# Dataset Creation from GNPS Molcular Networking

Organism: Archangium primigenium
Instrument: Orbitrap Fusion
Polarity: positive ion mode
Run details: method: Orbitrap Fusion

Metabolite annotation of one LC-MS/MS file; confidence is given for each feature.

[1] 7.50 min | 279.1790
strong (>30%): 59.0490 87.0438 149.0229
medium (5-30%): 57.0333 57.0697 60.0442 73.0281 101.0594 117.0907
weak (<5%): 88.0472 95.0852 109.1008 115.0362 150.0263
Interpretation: The ion is C13H27O6+.
Peak assignments: m/z 57.0333 C3H5O+ | m/z 57.0697 C4H9+ | m/z 59.0490 C3H7O+ | m/z 73.0281 C3H5O2+ | m/z 87.0438 C4H7O2+ loss of C9H20O4 | m/z 95.0852 C7H11+ loss of C6H16O6 | m/z 101.0594 C5H9O2+ loss of C8H18O4 | m/z 117.0907 C6H13O2+ loss of C7H14O4

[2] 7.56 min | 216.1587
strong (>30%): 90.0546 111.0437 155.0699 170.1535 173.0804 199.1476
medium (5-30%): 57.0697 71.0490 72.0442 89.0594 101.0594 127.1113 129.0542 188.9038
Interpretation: C11H22NO3+; most likely C11H21NO3 as [M+H]+. No structure assigned.
Peak assignments: m/z 57.0697 C4H9+ loss of C7H13NO3 | m/z 71.0490 C4H7O+ loss of C7H15NO2 | m/z 72.0442 C3H6NO+ loss of C8H16O2 | m/z 90.0546 C3H8NO2+ loss of C8H14O | m/z 101.0594 C5H9O2+ loss of C6H13NO | m/z 111.0437 C6H7O2+ loss of C5H15NO | m/z 127.1113 C8H15O+ loss of C3H7NO2 | m/z 129.0542 C6H9O3+ loss of C5H13N | m/z 170.1535 C10H20NO+ loss of CH2O2

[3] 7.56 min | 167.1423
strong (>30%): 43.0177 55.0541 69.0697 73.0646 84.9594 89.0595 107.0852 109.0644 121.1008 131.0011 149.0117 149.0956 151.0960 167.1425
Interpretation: The ion is C11H19O+.
Peak assignments: m/z 43.0177 C2H3O+ loss of C9H16 | m/z 55.0541 C4H7+ loss of C7H12O | m/z 69.0697 C5H9+ loss of C6H10O | m/z 73.0646 C4H9O+ loss of C7H10 | m/z 107.0852 C8H11+ loss of C3H8O | m/z 109.0644 C7H9O+ loss of C4H10 | m/z 121.1008 C9H13+ loss of C2H6O | m/z 167.1425 C11H19O+ (precursor)

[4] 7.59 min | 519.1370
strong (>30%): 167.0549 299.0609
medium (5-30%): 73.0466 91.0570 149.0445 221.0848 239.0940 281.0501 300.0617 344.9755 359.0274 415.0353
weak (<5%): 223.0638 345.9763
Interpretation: Unknown.

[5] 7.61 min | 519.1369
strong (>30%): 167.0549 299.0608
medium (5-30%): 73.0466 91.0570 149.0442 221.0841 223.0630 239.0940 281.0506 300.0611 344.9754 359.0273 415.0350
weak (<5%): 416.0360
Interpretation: No confident match or formula.

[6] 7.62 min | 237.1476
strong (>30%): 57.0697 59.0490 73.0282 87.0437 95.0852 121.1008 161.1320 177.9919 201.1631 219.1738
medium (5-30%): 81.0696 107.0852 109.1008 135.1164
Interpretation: C14H21O3+; most likely C14H20O3 as [M+H]+. No structure assigned.
Peak assignments: m/z 57.0697 C4H9+ loss of C10H12O3 | m/z 59.0490 C3H7O+ loss of C11H14O2 | m/z 73.0282 C3H5O2+ loss of C11H16O | m/z 81.0696 C6H9+ loss of C8H12O3 | m/z 87.0437 C4H7O2+ loss of C10H14O | m/z 95.0852 C7H11+ loss of C7H10O3 | m/z 107.0852 C8H11+ loss of C6H10O3 | m/z 109.1008 C8H13+ loss of C6H8O3 | m/z 121.1008 C9H13+ loss of C5H8O3 | m/z 135.1164 C10H15+ loss of C4H6O3 | m/z 161.1320 C12H17+ loss of C2H4O3

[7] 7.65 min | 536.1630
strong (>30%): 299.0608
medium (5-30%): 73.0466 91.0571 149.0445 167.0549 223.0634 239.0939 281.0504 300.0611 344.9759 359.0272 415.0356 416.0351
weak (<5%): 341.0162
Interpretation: No annotation.

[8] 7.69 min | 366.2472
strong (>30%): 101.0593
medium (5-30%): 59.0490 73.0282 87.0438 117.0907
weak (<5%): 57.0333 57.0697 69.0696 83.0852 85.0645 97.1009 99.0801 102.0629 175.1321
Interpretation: C17H36NO7+; most likely C17H32O7 as [M+NH4]+. No structure assigned.
Peak assignments: m/z 57.0697 C4H9+ | m/z 59.0490 C3H7O+ | m/z 73.0282 C3H5O2+ | m/z 87.0438 C4H7O2+ | m/z 101.0593 C5H9O2+ | m/z 117.0907 C6H13O2+

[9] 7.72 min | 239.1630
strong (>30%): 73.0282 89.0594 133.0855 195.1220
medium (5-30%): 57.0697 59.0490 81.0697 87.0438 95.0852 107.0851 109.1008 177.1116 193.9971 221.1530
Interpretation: C14H23O3+; most likely C14H22O3 as [M+H]+. No structure assigned.
Peak assignments: m/z 57.0697 C4H9+ loss of C10H14O3 | m/z 59.0490 C3H7O+ loss of C11H16O2 | m/z 73.0282 C3H5O2+ loss of C11H18O | m/z 81.0697 C6H9+ loss of C8H14O3 | m/z 87.0438 C4H7O2+ loss of C10H16O | m/z 95.0852 C7H11+ loss of C7H12O3 | m/z 107.0851 C8H11+ loss of C6H12O3 | m/z 109.1008 C8H13+ loss of C6H10O3 | m/z 221.1530 C14H21O2+ loss of H2O

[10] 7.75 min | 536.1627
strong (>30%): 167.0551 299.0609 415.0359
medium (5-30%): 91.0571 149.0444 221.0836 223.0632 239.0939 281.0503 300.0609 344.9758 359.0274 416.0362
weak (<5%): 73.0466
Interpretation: Not annotated.

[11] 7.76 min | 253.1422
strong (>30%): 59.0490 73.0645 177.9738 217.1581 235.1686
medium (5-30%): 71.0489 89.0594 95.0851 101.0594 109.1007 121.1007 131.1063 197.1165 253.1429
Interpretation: C14H21O4+; most likely C14H20O4 as [M+H]+. No structure assigned.
Peak assignments: m/z 59.0490 C3H7O+ loss of C11H14O3 | m/z 71.0489 C4H7O+ loss of C10H14O3 | m/z 73.0645 C4H9O+ loss of C10H12O3 | m/z 95.0851 C7H11+ loss of C7H10O4 | m/z 101.0594 C5H9O2+ loss of C9H12O2 | m/z 109.1007 C8H13+ loss of C6H8O4 | m/z 121.1007 C9H13+ loss of C5H8O4 | m/z 131.1063 C7H15O2+ loss of C7H6O2 | m/z 197.1165 C11H17O3+ loss of C3H4O | m/z 253.1429 C14H21O4+ (precursor)

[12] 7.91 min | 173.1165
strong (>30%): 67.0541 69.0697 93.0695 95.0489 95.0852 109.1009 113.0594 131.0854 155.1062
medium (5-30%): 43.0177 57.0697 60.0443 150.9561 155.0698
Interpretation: The ion is C9H17O3+.
Peak assignments: m/z 43.0177 C2H3O+ loss of C7H14O2 | m/z 57.0697 C4H9+ loss of C5H8O3 | m/z 67.0541 C5H7+ loss of C4H10O3 | m/z 69.0697 C5H9+ loss of C4H8O3 | m/z 93.0695 C7H9+ loss of C2H8O3 | m/z 95.0489 C6H7O+ loss of C3H10O2 | m/z 95.0852 C7H11+ loss of C2H6O3 | m/z 109.1009 C8H13+ loss of CH2O2 + H2O | m/z 113.0594 C6H9O2+ loss of C3H8O | m/z 155.1062 C9H15O2+ loss of H2O

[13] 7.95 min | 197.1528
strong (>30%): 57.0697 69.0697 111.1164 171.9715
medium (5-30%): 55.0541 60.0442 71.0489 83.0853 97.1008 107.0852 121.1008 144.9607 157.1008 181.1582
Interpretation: The ion is C12H21O2+.
Peak assignments: m/z 55.0541 C4H7+ loss of C8H14O2 | m/z 57.0697 C4H9+ loss of C8H12O2 | m/z 69.0697 C5H9+ loss of C7H12O2 | m/z 71.0489 C4H7O+ loss of C8H14O | m/z 83.0853 C6H11+ loss of C6H10O2 | m/z 97.1008 C7H13+ loss of C5H8O2 | m/z 107.0852 C8H11+ loss of C4H10O2 | m/z 111.1164 C8H15+ loss of C4H6O2 | m/z 121.1008 C9H13+ loss of C3H8O2

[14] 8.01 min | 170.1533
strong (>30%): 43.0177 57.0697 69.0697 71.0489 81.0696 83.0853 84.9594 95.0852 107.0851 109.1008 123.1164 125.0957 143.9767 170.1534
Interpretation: C10H20NO+; most likely C10H16O as [M+NH4]+. No structure assigned.
Peak assignments: m/z 43.0177 C2H3O+ loss of C8H17N | m/z 57.0697 C4H9+ loss of C6H11NO | m/z 69.0697 C5H9+ loss of C5H11NO | m/z 71.0489 C4H7O+ loss of C6H13N | m/z 81.0696 C6H9+ loss of C4H11NO | m/z 83.0853 C6H11+ loss of C4H9NO | m/z 95.0852 C7H11+ loss of C3H9NO | m/z 107.0851 C8H11+ loss of C2H9NO | m/z 109.1008 C8H13+ loss of C2H7NO | m/z 123.1164 C9H15+ loss of CH5NO | m/z 125.0957 C8H13O+ loss of C2H7N | m/z 170.1534 C10H20NO+ (precursor)

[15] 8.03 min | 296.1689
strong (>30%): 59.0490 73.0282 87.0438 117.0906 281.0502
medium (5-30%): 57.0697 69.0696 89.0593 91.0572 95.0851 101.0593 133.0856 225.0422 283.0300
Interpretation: C12H26NO7+; most likely C12H22O7 as [M+NH4]+. No structure assigned.
Peak assignments: m/z 57.0697 C4H9+ | m/z 59.0490 C3H7O+ | m/z 69.0696 C5H9+ | m/z 73.0282 C3H5O2+ | m/z 87.0438 C4H7O2+ | m/z 89.0593 C4H9O2+ | m/z 95.0851 C7H11+ | m/z 101.0593 C5H9O2+ loss of C7H17NO5 | m/z 117.0906 C6H13O2+ loss of C6H13NO5

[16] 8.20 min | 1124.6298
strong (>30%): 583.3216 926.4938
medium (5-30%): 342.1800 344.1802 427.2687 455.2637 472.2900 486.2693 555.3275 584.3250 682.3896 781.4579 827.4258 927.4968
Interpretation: Unassigned.

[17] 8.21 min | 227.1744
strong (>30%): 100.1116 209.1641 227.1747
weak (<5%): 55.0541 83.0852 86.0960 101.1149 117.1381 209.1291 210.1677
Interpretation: The ion is C12H23N2O2+.
Peak assignments: m/z 100.1116 C6H14N+ loss of C6H9NO2 | m/z 209.1641 C12H21N2O+ loss of H2O | m/z 227.1747 C12H23N2O2+ (precursor)

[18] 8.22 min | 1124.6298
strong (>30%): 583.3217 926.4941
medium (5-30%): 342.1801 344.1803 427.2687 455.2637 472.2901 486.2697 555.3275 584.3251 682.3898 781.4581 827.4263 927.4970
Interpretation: Unknown.

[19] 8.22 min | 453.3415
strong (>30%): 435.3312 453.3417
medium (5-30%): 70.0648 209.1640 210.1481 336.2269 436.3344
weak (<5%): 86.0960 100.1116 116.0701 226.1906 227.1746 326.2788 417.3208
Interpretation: The ion is C24H45N4O4+. Class: Lactams.
Peak assignments: m/z 70.0648 C4H8N+ | m/z 86.0960 C5H12N+ | m/z 100.1116 C6H14N+ | m/z 209.1640 C12H21N2O+ | m/z 210.1481 C12H20NO2+ | m/z 226.1906 C12H24N3O+ | m/z 227.1746 C12H23N2O2+ | m/z 326.2788 C18H36N3O2+ loss of C6H9NO2 | m/z 336.2269 C18H30N3O3+ loss of C6H15NO | m/z 435.3312 C24H43N4O3+ loss of H2O | m/z 453.3417 C24H45N4O4+ (precursor)

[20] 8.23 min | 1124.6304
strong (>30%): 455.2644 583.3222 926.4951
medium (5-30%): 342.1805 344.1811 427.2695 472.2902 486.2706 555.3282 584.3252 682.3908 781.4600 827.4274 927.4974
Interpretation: No annotation.

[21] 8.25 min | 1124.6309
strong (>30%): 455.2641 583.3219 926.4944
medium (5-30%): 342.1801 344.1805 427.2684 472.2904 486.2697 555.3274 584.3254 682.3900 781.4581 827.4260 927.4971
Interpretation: Not annotated.

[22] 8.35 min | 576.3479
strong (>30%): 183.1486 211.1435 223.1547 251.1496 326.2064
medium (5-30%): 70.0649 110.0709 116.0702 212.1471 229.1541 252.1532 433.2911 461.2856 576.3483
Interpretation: C28H46N7O6+; most likely C28H45N7O6 as [M+H]+. No structure assigned. Class: Polypeptides.
Peak assignments: m/z 70.0649 C4H8N+ | m/z 110.0709 C5H8N3+ | m/z 116.0702 C5H10NO2+ | m/z 183.1486 C10H19N2O+ | m/z 211.1435 C11H19N2O2+ | m/z 223.1547 C11H19N4O+ | m/z 229.1541 C11H21N2O3+ | m/z 251.1496 C12H19N4O2+ | m/z 326.2064 C16H28N3O4+ | m/z 433.2911 C22H37N6O3+ loss of C6H9NO3 | m/z 461.2856 C23H37N6O4+ loss of C5H9NO2 | m/z 576.3483 C28H46N7O6+ (precursor)
Possible structures for C28H45N7O6 [M+H]+ (probability): CC(C)CC(NC(=O)C1CCCN1C(=O)C(CC(C)C)NC(=O)C(N)Cc1cnc[nH]1)C(=O)N1CCCC1C(=O)O 30% | CC(C)CC(N)C(=O)NC(Cc1cnc[nH]1)C(=O)N1CCCC1C(=O)NC(CC(C)C)C(=O)N1CCCC1C(=O)O (in silico) 4% | not listed 66%

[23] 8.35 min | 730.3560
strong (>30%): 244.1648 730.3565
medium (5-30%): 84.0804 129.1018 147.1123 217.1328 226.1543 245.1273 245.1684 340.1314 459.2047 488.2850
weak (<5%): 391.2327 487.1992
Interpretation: C35H52N7O8S+; most likely C35H51N7O8S as [M+H]+. No structure assigned.
Peak assignments: m/z 84.0804 C5H10N+ | m/z 129.1018 C6H13N2O+ | m/z 147.1123 C6H15N2O2+ | m/z 217.1328 C13H17N2O+ | m/z 226.1543 C11H20N3O2+ | m/z 244.1648 C11H22N3O3+ | m/z 245.1273 C14H17N2O2+ | m/z 391.2327 C20H31N4O4+ | m/z 459.2047 C23H31N4O4S+ | m/z 730.3565 C35H52N7O8S+ (precursor)
Possible structures for C35H51N7O8S [M+H]+ (probability): CSCCC(NC(=O)C1CCC(=O)N1)C(=O)N1CCCC1C(=O)NC(Cc1ccccc1)C(=O)N1CCCC1C(=O)NC(CCCCN)C(=O)O (in silico) 23% | not listed 77%

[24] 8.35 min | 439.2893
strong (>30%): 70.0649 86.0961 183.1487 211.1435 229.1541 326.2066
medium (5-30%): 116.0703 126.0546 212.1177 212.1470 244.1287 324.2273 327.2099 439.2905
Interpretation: C22H39N4O5+; most likely C22H38N4O5 as [M+H]+. No structure assigned. Class: Polypeptides.
Peak assignments: m/z 70.0649 C4H8N+ | m/z 86.0961 C5H12N+ | m/z 116.0703 C5H10NO2+ | m/z 126.0546 C6H8NO2+ | m/z 183.1487 C10H19N2O+ | m/z 211.1435 C11H19N2O2+ | m/z 212.1177 C13H14N3+ | m/z 229.1541 C11H21N2O3+ | m/z 244.1287 C10H18N3O4+ loss of C12H21NO | m/z 324.2273 C17H30N3O3+ loss of C5H9NO2 | m/z 326.2066 C16H28N3O4+ loss of C6H11NO | m/z 439.2905 C22H39N4O5+ (precursor)
Possible structures for C22H38N4O5 [M+H]+ (probability): CC(C)CC(N)C(=O)N1CCCC1C(=O)N1CCCC1C(=O)NC(CC(C)C)C(=O)O 4% | CCC(C)C(NC(=O)C1CCCN1C(=O)C1CCCN1C(=O)C(N)CC(C)C)C(=O)O (in silico) 4% | CCC(C)C(N)C(=O)N1CCCC1C(=O)N1CCCC1C(=O)NC(C(=O)O)C(C)CC (in silico) 3% | CCC(C)C(N)C(=O)N1CCCC1C(=O)N1CCCC1C(=O)NC(CC(C)C)C(=O)O (in silico) 3% | not listed 86%

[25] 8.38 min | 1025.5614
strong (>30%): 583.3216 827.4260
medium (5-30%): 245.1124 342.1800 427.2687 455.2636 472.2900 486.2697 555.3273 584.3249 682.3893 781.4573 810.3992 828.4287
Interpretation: Not annotated.

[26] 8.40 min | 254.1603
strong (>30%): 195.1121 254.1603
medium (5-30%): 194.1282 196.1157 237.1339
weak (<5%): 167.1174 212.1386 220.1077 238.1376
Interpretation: C11H20N5O2+; most likely C11H19N5O2 as [M+H]+. No structure assigned. Class: Carboxylic acids and derivatives.
Peak assignments: m/z 194.1282 C10H16N3O+ loss of CH4N2O | m/z 195.1121 C10H15N2O2+ loss of CH5N3 | m/z 237.1339 C11H17N4O2+ loss of NH3 | m/z 254.1603 C11H20N5O2+ (precursor)
Possible structures for C11H19N5O2 [M+H]+ (probability): Verpacamide A, NC(N)=NCCCC1NC(=O)C2CCCN2C1=O 42% | not listed 58%

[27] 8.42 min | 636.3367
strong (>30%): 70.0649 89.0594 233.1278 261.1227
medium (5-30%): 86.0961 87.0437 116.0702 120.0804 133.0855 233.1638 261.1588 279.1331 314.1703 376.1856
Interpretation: C34H46N5O7+; most likely C34H45N5O7 as [M+H]+. No structure assigned.
Peak assignments: m/z 70.0649 C4H8N+ | m/z 86.0961 C5H12N+ | m/z 87.0437 C4H7O2+ | m/z 116.0702 C5H10NO2+ | m/z 120.0804 C8H10N+ | m/z 233.1278 C13H17N2O2+ | m/z 233.1638 C14H21N2O+ | m/z 261.1227 C14H17N2O3+ | m/z 261.1588 C15H21N2O2+ | m/z 279.1331 C14H19N2O4+ | m/z 314.1703 C14H24N3O5+ | m/z 376.1856 C19H26N3O5+
Possible structures for C34H45N5O7 [M+H]+ (probability): CCC(C)C(NC(=O)C(N)Cc1ccccc1)C(=O)N1CCCC1C(=O)NC(Cc1ccc(O)cc1)C(=O)N1CCCC1C(=O)O (in silico) 7% | CC(C)CC(NC(=O)C(N)Cc1ccccc1)C(=O)N1CCCC1C(=O)NC(Cc1ccc(O)cc1)C(=O)N1CCCC1C(=O)O (in silico) 3% | not listed 90%

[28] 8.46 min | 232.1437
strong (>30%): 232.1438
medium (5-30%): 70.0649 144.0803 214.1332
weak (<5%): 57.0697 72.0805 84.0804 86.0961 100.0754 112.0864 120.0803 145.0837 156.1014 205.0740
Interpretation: Tentative composition C13H18N3O+.
Peak assignments: m/z 57.0697 C4H9+ loss of C9H9N3O | m/z 70.0649 C4H8N+ loss of C9H10N2O | m/z 72.0805 C4H10N+ loss of C9H8N2O | m/z 84.0804 C5H10N+ loss of C8H8N2O | m/z 86.0961 C5H12N+ loss of C8H6N2O | m/z 100.0754 C5H10NO+ loss of C8H8N2 | m/z 112.0864 C5H10N3+ loss of C8H8O | m/z 120.0803 C8H10N+ loss of C5H8N2O | m/z 144.0803 C10H10N+ loss of C3H8N2O | m/z 214.1332 C13H16N3+ loss of H2O | m/z 232.1438 C13H18N3O+ (precursor)

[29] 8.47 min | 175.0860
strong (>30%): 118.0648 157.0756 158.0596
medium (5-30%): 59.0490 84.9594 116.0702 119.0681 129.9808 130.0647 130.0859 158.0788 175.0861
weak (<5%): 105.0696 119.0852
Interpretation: C10H11N2O+; most likely C10H10N2O as [M+H]+. No structure assigned.
Peak assignments: m/z 59.0490 C3H7O+ loss of C7H4N2 | m/z 105.0696 C8H9+ loss of C2H2N2O | m/z 118.0648 C8H8N+ loss of C2H3NO | m/z 119.0852 C9H11+ loss of CN2O | m/z 130.0647 C9H8N+ loss of CH3NO | m/z 157.0756 C10H9N2+ loss of H2O | m/z 158.0596 C10H8NO+ loss of NH3 | m/z 175.0861 C10H11N2O+ (precursor)
Possible structures for C10H10N2O [M+H]+ (probability): 2-amino-1-(1H-indol-3-yl)ethanone, NCC(=O)c1c[nH]c2ccccc12 33% | not listed 67%

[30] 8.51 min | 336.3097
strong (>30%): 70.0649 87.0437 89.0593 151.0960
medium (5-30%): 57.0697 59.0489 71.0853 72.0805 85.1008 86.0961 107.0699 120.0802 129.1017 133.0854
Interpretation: The ion is C18H42NO4+.
Peak assignments: m/z 57.0697 C4H9+ | m/z 59.0489 C3H7O+ | m/z 71.0853 C5H11+ | m/z 85.1008 C6H13+ | m/z 87.0437 C4H7O2+ | m/z 107.0699 C4H11O3+ | m/z 151.0960 C6H15O4+ loss of C12H27N
